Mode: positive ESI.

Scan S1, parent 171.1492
trace, 0-4%:
67.0543 [C5H7+]; 68.0493 [C4H6N+]; 69.0699 [C5H9+]; 72.0808 [C4H10N+ (C5H9NO lost)]; 81.0698 [C6H9+ (C3H10N2O lost)]; 91.0542 [C7H7+ (C2H12N2O lost)]; 93.0697 [C7H9+ (C2H10N2O lost)]; 95.0492; 95.0855 [C7H11+ (C2H8N2O lost)]; 97.0759 [C5H9N2+ (C4H10O lost)]; 97.0885; 109.1011 [C8H13+ (CH6N2O lost)]; 115.0862 [C5H11N2O+ (C4H8 lost)]; 119.0854; 121.0886; 136.1118 [C9H14N+ (H2O + NH3 lost)]
minor, 4-15%:
79.0542 [C6H7+ (C3H12N2O lost)]; 80.0494 [C5H6N+ (C4H13NO lost)]; 81.0573; 82.0651 [C5H8N+ (C4H11NO lost)]; 94.0652 [C6H8N+ (C3H11NO lost)]; 113.1073 [C6H13N2+ (C3H6O lost)]; 114.0912 [C6H12NO+ (C3H7N lost)]; 122.0963 [C8H12N+ (CH7NO lost)]; 153.1383 [C9H17N2+ (H2O lost)]
major, 15-50%:
96.0807 [C6H10N+ (C3H9NO lost)]; 154.1223 [C9H16NO+ (NH3 lost)]
dominant, 50-100%:
171.1488 [precursor]
Result: Ion C9H19N2O+, likely [M+H]+ of C9H18N2O; structure open. RT = 87 s

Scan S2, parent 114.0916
trace, 0-4%:
52.9273; 67.0407; 69.0698 [C5H9+ (CH3NO lost)]; 80.0492 [C5H6N+ (CH6O lost)]
minor, 4-15%:
79.0543 [C6H7+ (H2O + NH3 lost)]; 96.0806 [C6H10N+ (H2O lost)]; 97.0647 [C6H9O+ (NH3 lost)]; 97.0884
major, 15-50%:
82.0652 [C5H8N+ (CH4O lost)]
dominant, 50-100%:
114.0913 [precursor]
Result: Ion formula C6H12NO+; adduct and structure open. Likely class: Organonitrogen compounds. RT = 49 s

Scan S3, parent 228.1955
trace, 0-4%:
104.9921; 121.1009; 123.0802; 135.1166; 137.0959
minor, 4-15%:
69.0700 [C5H9+]; 79.0542 [C6H7+]; 85.0648 [C5H9O+]; 91.0543 [C7H7+]; 93.0699 [C7H9+]; 97.0648 [C6H9O+]; 105.0698 [C8H9+]; 107.0855 [C8H11+]; 111.0805 [C7H11O+]; 119.0855 [C9H11+]; 123.1167 [C9H15+]; 133.1010 [C10H13+ (C3H13NO2 lost)]; 147.1166 [C11H15+ (C2H11NO2 lost)]; 149.1321 [C11H17+ (C2H9NO2 lost)]; 151.1478 [C11H19+ (C2H7NO2 lost)]; 193.1583 [C13H21O+ (H2O + NH3 lost)]
major, 15-50%:
67.0543 [C5H7+]; 83.0855 [C6H11+]; 97.1012 [C7H13+]; 109.1012 [C8H13+]; 175.1478 [C13H19+ (2 H2O + NH3 lost)]
dominant, 50-100%:
81.0699 [C6H9+]; 95.0855 [C7H11+]
Result: Ion formula C13H26NO2+; adduct and structure open. Likely class: Fatty Acyls. RT = 42 s

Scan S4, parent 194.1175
minor, 4-15%:
100.9616; 132.8667
major, 15-50%:
107.0492 [C7H7O+ (C4H9NO lost)]
dominant, 50-100%:
135.0438 [C8H7O2+ (C3H9N lost)]; 194.1173 [precursor]
Result: Ion formula C11H16NO2+; adduct and structure open. RT = 406 s

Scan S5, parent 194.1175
trace, 0-4%:
112.8483
minor, 4-15%:
83.8823; 147.8568; 153.8713; 189.0725
dominant, 50-100%:
107.0491 [C7H7O+ (C4H9NO lost)]; 135.0439 [C8H7O2+ (C3H9N lost)]; 194.1171 [precursor]
Result: Ion formula C11H16NO2+; adduct and structure open. RT = 385 s

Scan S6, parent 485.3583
trace, 0-4%:
53.9280; 53.9297; 81.0699; 85.0648; 133.1010 [C10H13+]; 145.0493; 162.0756; 169.0969; 227.1382; 245.1489; 285.1801; 324.2160; 345.2377; 467.3478
minor, 4-15%:
84.0808 [C5H10N+]; 123.1167 [C9H15+]; 128.1069 [C7H14NO+]; 202.1069 [C9H16NO4+]; 302.1954 [C15H28NO5+]; 385.2687 [C20H37N2O5+]
major, 15-50%:
184.1692 [C11H22NO+]
dominant, 50-100%:
102.0913 [C5H12NO+]; 485.3572 [precursor]
Result: Ion C26H49N2O6+, likely [M+H]+ of C26H48N2O6; structure open. Likely class: Piperidines. RT = 38 s.
Ranked candidates for C26H48N2O6 [M+H]+: 0.49 CC1(C)CC(OC(=O)CCC(=O)OC2CC(C)(C)N(CCO)C(C)(C)C2)CC(C)(C)N1CCO | 0.05 CCON1C(C)(C)CC(OC(=O)CCC(=O)OC2CC(C)(C)N(OCC)C(C)(C)C2)CC1(C)C | 0.46 something else

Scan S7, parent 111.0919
minor, 4-15%:
70.0668; 76.0587; 109.0228
major, 15-50%:
70.0652 [C4H8N+ (C2H3N lost)]
dominant, 50-100%:
111.0917 [precursor]
Result: Ion formula C6H11N2+; adduct and structure open. RT = 755 s

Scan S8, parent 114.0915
trace, 0-4%:
91.0573; 97.0648 [C6H9O+ (NH3 lost)]
minor, 4-15%:
69.0698 [C5H9+ (CH3NO lost)]; 79.0542 [C6H7+ (H2O + NH3 lost)]; 96.0809 [C6H10N+ (H2O lost)]
dominant, 50-100%:
114.0912 [precursor]
Result: Ion formula C6H12NO+; adduct and structure open. RT = 93 s

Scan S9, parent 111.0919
minor, 4-15%:
77.8709; 95.0276
major, 15-50%:
70.0651 [C4H8N+ (C2H3N lost)]
dominant, 50-100%:
111.0917 [precursor]
Result: Ion formula C6H11N2+; adduct and structure open. RT = 666 s

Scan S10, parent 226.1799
minor, 4-15%:
69.0698; 95.0490; 97.0648 [C6H9O+]; 97.1010 [C7H13+]; 111.0802 [C7H11O+]; 117.0696 [C9H9+]; 145.1008 [C11H13+ (C2H11NO2 lost)]; 147.1166 [C11H15+ (C2H9NO2 lost)]; 191.1433 [C13H19O+ (H2O + NH3 lost)]; 209.1531 [C13H21O2+ (NH3 lost)]
major, 15-50%:
67.0543; 79.0543 [C6H7+]; 83.0855 [C6H11+]; 91.0543 [C7H7+]; 102.9683; 105.0699 [C8H9+]; 109.1012 [C8H13+]; 121.1010 [C9H13+]; 131.0854 [C10H11+ (C3H13NO2 lost)]; 149.1322 [C11H17+ (C2H7NO2 lost)]; 163.1478 [C12H19+ (CH5NO2 lost)]; 180.1743 [C12H22N+ (CH2O2 lost)]; 226.1799 [precursor]
dominant, 50-100%:
81.0699 [C6H9+]; 93.0699 [C7H9+]; 95.0856 [C7H11+]; 107.0855 [C8H11+]; 173.1323 [C13H17+ (2 H2O + NH3 lost)]
Result: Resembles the [M+H-H2O]+ spectrum of Brassylic acid (O=C(O)CCCCCCCCCCCC(=O)O, m/z 227.1642); the precursor differs by +HN -O. That gives C13H24NO2+. Suggests O replaced by NH (such as acid to amide). Treat the relationship as a lead only. RT = 37 s

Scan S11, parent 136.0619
minor, 4-15%:
72.8771; 108.8714; 134.0971
major, 15-50%:
119.0349 [C5H3N4+ (NH3 lost)]
dominant, 50-100%:
136.0616 [precursor]
Result: Ion formula C5H6N5+; adduct and structure open. RT = 619 s

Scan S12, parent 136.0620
minor, 4-15%:
67.0201
major, 15-50%:
119.0350 [C5H3N4+ (NH3 lost)]
dominant, 50-100%:
136.0616 [precursor]
Result: Ion formula C5H6N5+; adduct and structure open. RT = 578 s

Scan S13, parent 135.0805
trace, 0-4%:
51.0131; 76.0381; 101.1101; 103.0542; 108.9348
minor, 4-15%:
65.0386 [C5H5+ (C4H6O lost)]; 79.0541 [C6H7+ (C3H4O lost)]; 93.0699 [C7H9+ (C2H2O lost)]; 95.0488 [C6H7O+ (C3H4 lost)]; 105.0447; 119.0603
major, 15-50%:
105.0698 [C8H9+ (CH2O lost)]; 107.0492 [C7H7O+ (C2H4 lost)]; 109.0649 [C7H9O+ (C2H2 lost)]; 135.0804 [precursor]
dominant, 50-100%:
91.0543 [C7H7+ (C2H4O lost)]; 107.0855 [C8H11+ (CO lost)]
Result: Ion formula C9H11O+; adduct and structure open. Likely class: Benzene and substituted derivatives. RT = 35 s

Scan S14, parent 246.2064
trace, 0-4%:
103.0753; 128.1069; 184.1690
minor, 4-15%:
73.0285 [C3H5O2+]; 81.0699 [C6H9+]; 84.0808 [C5H10N+]; 85.0648 [C5H9O+]; 123.1167 [C9H15+]; 129.0909 [C7H13O2+]
dominant, 50-100%:
102.0913 [C5H12NO+]; 246.2058 [precursor]
Result: Ion formula C13H28NO3+; adduct and structure open. RT = 70 s

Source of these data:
Instrument: Thermo Fusion
Run type: standard
Material: metabolite standards
Method: positive ion mode
Project: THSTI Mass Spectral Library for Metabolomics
Keywords: metabolomics, standards
MassIVE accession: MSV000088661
